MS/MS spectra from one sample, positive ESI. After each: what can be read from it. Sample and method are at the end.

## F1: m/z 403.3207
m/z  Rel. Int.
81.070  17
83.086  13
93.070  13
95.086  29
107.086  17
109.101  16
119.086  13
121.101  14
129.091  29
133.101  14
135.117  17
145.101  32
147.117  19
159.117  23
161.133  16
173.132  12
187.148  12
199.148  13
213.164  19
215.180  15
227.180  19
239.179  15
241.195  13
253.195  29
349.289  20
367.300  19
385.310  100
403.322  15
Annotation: Ion formula C26H43O3+; adduct and structure open. Likely class: Steroids and steroid derivatives. Confidence 1.00. tR 4.1 min.
Peaks: 81.070 C6H9+ | 83.086 C6H11+ | 93.070 C7H9+ | 95.086 C7H11+ | 107.086 C8H11+ | 109.101 C8H13+ | 119.086 C9H11+ | 129.091 C7H13O2+ | 133.101 C10H13+ | 135.117 C10H15+ | 145.101 C11H13+ | 147.117 C11H15+ | 159.117 C12H15+ | 161.133 C12H17+ | 173.132 C13H17+ | 187.148 C14H19+ | 199.148 C15H19+ | 213.164 C16H21+ (C10H22O3 lost) | 215.180 C16H23+ (C10H20O3 lost) | 227.180 C17H23+ (C9H20O3 lost) | 241.195 C18H25+ (C8H18O3 lost) | 349.289 C26H37+ (3 H2O lost) | 367.300 C26H39O+ (2 H2O lost) | 385.310 C26H41O2+ (H2O lost) | 403.322 precursor

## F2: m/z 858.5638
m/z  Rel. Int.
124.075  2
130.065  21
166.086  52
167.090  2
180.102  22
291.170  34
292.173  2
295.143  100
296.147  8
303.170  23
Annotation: Not annotated. tR 4.2 min.

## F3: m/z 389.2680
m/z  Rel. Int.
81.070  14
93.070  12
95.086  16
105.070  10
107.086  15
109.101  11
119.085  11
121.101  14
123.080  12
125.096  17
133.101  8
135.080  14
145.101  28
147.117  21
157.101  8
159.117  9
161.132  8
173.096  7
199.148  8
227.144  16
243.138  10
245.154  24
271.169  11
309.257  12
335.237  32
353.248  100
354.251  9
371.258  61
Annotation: Ion formula C24H37O4+; adduct and structure open. Likely class: Steroids and steroid derivatives. Confidence 1.00. tR 4.2 min.
Peaks: 81.070 C6H9+ | 93.070 C7H9+ | 95.086 C7H11+ | 105.070 C8H9+ | 107.086 C8H11+ | 109.101 C8H13+ | 119.085 C9H11+ | 123.080 C8H11O+ | 125.096 C8H13O+ | 133.101 C10H13+ | 135.080 C9H11O+ | 145.101 C11H13+ | 147.117 C11H15+ | 157.101 C12H13+ | 159.117 C12H15+ | 161.132 C12H17+ | 173.096 C12H13O+ | 199.148 C15H19+ (C9H18O4 lost) | 227.144 C16H19O+ (C8H18O3 lost) | 243.138 C16H19O2+ (C8H18O2 lost) | 245.154 C16H21O2+ (C8H16O2 lost) | 271.169 C18H23O2+ (C6H14O2 lost) | 309.257 C23H33+ (CH4O4 lost) | 335.237 C24H31O+ (3 H2O lost) | 353.248 C24H33O2+ (2 H2O lost) | 371.258 C24H35O3+ (H2O lost)

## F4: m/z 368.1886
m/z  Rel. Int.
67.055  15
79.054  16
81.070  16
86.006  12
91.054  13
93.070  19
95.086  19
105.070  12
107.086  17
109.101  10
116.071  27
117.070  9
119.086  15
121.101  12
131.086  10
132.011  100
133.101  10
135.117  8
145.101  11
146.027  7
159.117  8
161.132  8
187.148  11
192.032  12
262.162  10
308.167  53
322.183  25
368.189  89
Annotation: C19H30NO4S+; most likely C19H29NO4S as [M+H]+. No structure assigned. Confidence 0.91. tR 4.2 min.
Peaks: 67.055 C5H7+ | 79.054 C6H7+ | 81.070 C6H9+ | 86.006 C3H4NS+ | 91.054 C7H7+ | 93.070 C7H9+ | 95.086 C7H11+ | 105.070 C8H9+ | 107.086 C8H11+ | 109.101 C8H13+ | 116.071 C5H10NO2+ | 117.070 C9H9+ | 119.086 C9H11+ | 131.086 C10H11+ | 132.011 C4H6NO2S+ | 133.101 C10H13+ | 135.117 C10H15+ | 145.101 C11H13+ | 146.027 C5H8NO2S+ | 159.117 C12H15+ | 161.132 C12H17+ | 187.148 C14H19+ (C5H11NO4S lost) | 192.032 C6H10NO4S+ (C13H20 lost) | 262.162 C16H24NS+ (C3H6O4 lost) | 308.167 C17H26NO2S+ (C2H4O2 lost) | 322.183 C18H28NO2S+ (CH2O2 lost) | 368.189 precursor

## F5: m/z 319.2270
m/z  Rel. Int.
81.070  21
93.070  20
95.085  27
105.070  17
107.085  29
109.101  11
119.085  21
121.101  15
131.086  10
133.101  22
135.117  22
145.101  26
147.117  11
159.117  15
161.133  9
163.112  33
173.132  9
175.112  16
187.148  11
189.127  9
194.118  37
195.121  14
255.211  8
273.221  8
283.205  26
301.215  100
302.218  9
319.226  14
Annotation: Ion formula C20H31O3+; adduct and structure open. Confidence 1.00. tR 4.2 min.
Peaks: 81.070 C6H9+ | 93.070 C7H9+ | 95.085 C7H11+ | 105.070 C8H9+ | 107.085 C8H11+ | 109.101 C8H13+ | 119.085 C9H11+ | 131.086 C10H11+ (C10H20O3 lost) | 133.101 C10H13+ (C10H18O3 lost) | 135.117 C10H15+ (C10H16O3 lost) | 145.101 C11H13+ (C9H18O3 lost) | 147.117 C11H15+ (C9H16O3 lost) | 159.117 C12H15+ (C8H16O3 lost) | 161.133 C12H17+ (C8H14O3 lost) | 163.112 C11H15O+ (C9H16O2 lost) | 173.132 C13H17+ (C7H14O3 lost) | 175.112 C12H15O+ (C8H16O2 lost) | 187.148 C14H19+ (C6H12O3 lost) | 189.127 C13H17O+ (C7H14O2 lost) | 255.211 C19H27+ (CH2O2 + H2O lost) | 273.221 C19H29O+ (CH2O2 lost) | 283.205 C20H27O+ (2 H2O lost) | 301.215 C20H29O2+ (H2O lost) | 319.226 precursor

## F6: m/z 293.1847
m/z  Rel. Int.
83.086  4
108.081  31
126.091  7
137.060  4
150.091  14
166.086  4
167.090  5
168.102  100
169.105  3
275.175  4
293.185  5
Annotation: Ion formula C16H25N2O3+; adduct and structure open. Confidence 0.98. tR 4.2 min.
Peaks: 108.081 C7H10N+ (C9H15NO3 lost) | 126.091 C7H12NO+ (C9H13NO2 lost) | 150.091 C9H12NO+ (C7H13NO2 lost) | 166.086 C9H12NO2+ (C7H13NO lost) | 168.102 C9H14NO2+ (C7H11NO lost) | 275.175 C16H23N2O2+ (H2O lost) | 293.185 precursor

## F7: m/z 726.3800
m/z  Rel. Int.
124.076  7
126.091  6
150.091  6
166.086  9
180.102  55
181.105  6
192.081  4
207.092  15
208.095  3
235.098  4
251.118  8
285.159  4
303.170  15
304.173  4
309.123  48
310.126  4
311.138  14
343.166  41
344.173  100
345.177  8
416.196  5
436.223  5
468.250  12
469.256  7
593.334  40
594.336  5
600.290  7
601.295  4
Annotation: No confident match or formula. tR 4.3 min.

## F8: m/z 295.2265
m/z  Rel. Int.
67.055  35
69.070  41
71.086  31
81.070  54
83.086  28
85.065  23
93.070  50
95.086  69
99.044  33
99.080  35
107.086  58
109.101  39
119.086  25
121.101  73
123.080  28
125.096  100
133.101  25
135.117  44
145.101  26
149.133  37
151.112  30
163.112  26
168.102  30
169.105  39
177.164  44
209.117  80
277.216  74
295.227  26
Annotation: C18H31O3+; most likely C18H30O3 as [M+H]+. No structure assigned. Confidence 0.87. tR 4.3 min.
Peaks: 67.055 C5H7+ | 69.070 C5H9+ | 71.086 C5H11+ | 81.070 C6H9+ | 83.086 C6H11+ | 85.065 C5H9O+ | 93.070 C7H9+ | 95.086 C7H11+ | 99.044 C5H7O2+ (C13H24O lost) | 99.080 C6H11O+ (C12H20O2 lost) | 107.086 C8H11+ (C10H20O3 lost) | 109.101 C8H13+ (C10H18O3 lost) | 119.086 C9H11+ (C9H20O3 lost) | 123.080 C8H11O+ (C10H20O2 lost) | 125.096 C8H13O+ (C10H18O2 lost) | 133.101 C10H13+ (C8H18O3 lost) | 135.117 C10H15+ (C8H16O3 lost) | 145.101 C11H13+ (C7H18O3 lost) | 149.133 C11H17+ (C7H14O3 lost) | 151.112 C10H15O+ (C8H16O2 lost) | 163.112 C11H15O+ (C7H16O2 lost) | 177.164 C13H21+ (C5H10O3 lost) | 209.117 C12H17O3+ (C6H14 lost) | 277.216 C18H29O2+ (H2O lost) | 295.227 precursor

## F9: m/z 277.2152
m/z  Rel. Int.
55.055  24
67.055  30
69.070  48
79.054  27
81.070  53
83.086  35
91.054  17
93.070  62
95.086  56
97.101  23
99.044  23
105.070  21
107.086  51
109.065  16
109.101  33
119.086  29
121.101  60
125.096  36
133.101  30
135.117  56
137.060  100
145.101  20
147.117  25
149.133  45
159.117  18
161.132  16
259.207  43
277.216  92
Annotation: Ion formula C18H29O2+; adduct and structure open. Likely class: Fatty Acyls. Confidence 1.00. tR 4.4 min.
Peaks: 55.055 C4H7+ | 67.055 C5H7+ | 69.070 C5H9+ | 79.054 C6H7+ (C12H22O2 lost) | 81.070 C6H9+ (C12H20O2 lost) | 83.086 C6H11+ (C12H18O2 lost) | 91.054 C7H7+ (C11H22O2 lost) | 93.070 C7H9+ (C11H20O2 lost) | 95.086 C7H11+ (C11H18O2 lost) | 97.101 C7H13+ (C11H16O2 lost) | 99.044 C5H7O2+ (C13H22 lost) | 105.070 C8H9+ (C10H20O2 lost) | 107.086 C8H11+ (C10H18O2 lost) | 109.065 C7H9O+ (C11H20O lost) | 109.101 C8H13+ (C10H16O2 lost) | 119.086 C9H11+ (C9H18O2 lost) | 125.096 C8H13O+ (C10H16O lost) | 133.101 C10H13+ (C8H16O2 lost) | 135.117 C10H15+ (C8H14O2 lost) | 137.060 C8H9O2+ (C10H20 lost) | 145.101 C11H13+ (C7H16O2 lost) | 147.117 C11H15+ (C7H14O2 lost) | 149.133 C11H17+ (C7H12O2 lost) | 159.117 C12H15+ (C6H14O2 lost) | 161.132 C12H17+ (C6H12O2 lost) | 277.216 precursor

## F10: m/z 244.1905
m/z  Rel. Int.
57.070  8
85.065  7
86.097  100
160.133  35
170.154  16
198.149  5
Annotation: C13H26NO3+; most likely C13H25NO3 as [M+H]+. No structure assigned. Likely class: Carboxylic acids and derivatives. Confidence 0.99. tR 4.4 min.
Peaks: 57.070 C4H9+ (C9H17NO3 lost) | 85.065 C5H9O+ (C8H17NO2 lost) | 86.097 C5H12N+ (C8H14O3 lost) | 160.133 C8H18NO2+ (C5H8O lost) | 170.154 C10H20NO+ (C3H6O2 lost) | 198.149 C11H20NO2+ (C2H6O lost)

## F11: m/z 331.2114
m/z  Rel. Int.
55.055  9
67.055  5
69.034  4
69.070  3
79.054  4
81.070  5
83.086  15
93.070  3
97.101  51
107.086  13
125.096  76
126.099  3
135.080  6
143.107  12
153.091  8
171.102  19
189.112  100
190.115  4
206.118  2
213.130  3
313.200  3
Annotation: C17H31O6+; most likely C17H30O6 as [M+H]+. No structure assigned. Confidence 0.98. tR 4.4 min.
Chance of each structure for C17H30O6 [M+H]+: O=C(O)CCCCCCCOC(=O)CCCCCCCC(=O)O (in silico): 0.10 | something else: 0.90
Peaks: 55.055 C4H7+ | 67.055 C5H7+ | 81.070 C6H9+ | 83.086 C6H11+ | 97.101 C7H13+ | 107.086 C8H11+ | 125.096 C8H13O+ | 135.080 C9H11O+ (C8H20O5 lost) | 143.107 C8H15O2+ (C9H16O4 lost) | 153.091 C9H13O2+ (C8H18O4 lost) | 171.102 C9H15O3+ (C8H16O3 lost) | 189.112 C9H17O4+ (C8H14O2 lost)

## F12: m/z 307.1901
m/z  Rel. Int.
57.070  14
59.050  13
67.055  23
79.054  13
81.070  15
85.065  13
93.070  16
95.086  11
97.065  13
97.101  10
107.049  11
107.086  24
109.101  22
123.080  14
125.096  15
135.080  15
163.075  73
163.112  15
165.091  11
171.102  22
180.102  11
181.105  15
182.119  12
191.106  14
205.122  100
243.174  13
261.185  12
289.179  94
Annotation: Ion formula C18H27O4+; adduct and structure open. Confidence 1.00. tR 4.4 min.
Peaks: 57.070 C4H9+ | 59.050 C3H7O+ | 67.055 C5H7+ | 79.054 C6H7+ | 81.070 C6H9+ | 85.065 C5H9O+ | 93.070 C7H9+ | 95.086 C7H11+ | 97.065 C6H9O+ | 97.101 C7H13+ | 107.049 C7H7O+ | 107.086 C8H11+ | 109.101 C8H13+ (C10H14O4 lost) | 123.080 C8H11O+ (C10H16O3 lost) | 125.096 C8H13O+ (C10H14O3 lost) | 135.080 C9H11O+ (C9H16O3 lost) | 163.075 C10H11O2+ (C8H16O2 lost) | 163.112 C11H15O+ (C7H12O3 lost) | 165.091 C10H13O2+ (C8H14O2 lost) | 171.102 C9H15O3+ (C9H12O lost) | 191.106 C12H15O2+ (C6H12O2 lost) | 205.122 C13H17O2+ (C5H10O2 lost) | 243.174 C17H23O+ (CH2O2 + H2O lost) | 261.185 C17H25O2+ (CH2O2 lost) | 289.179 C18H25O3+ (H2O lost)

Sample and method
Source: Homo sapiens
MS platform: Q Exactive
Extract: ethanol-water (9:1)
Material: feces
Clinical group: healthy
Method: C18 positive ESI, Q Exactive
Data set: Amerindians UrbanizationGradient
Tags: feces, urine, skin, urban
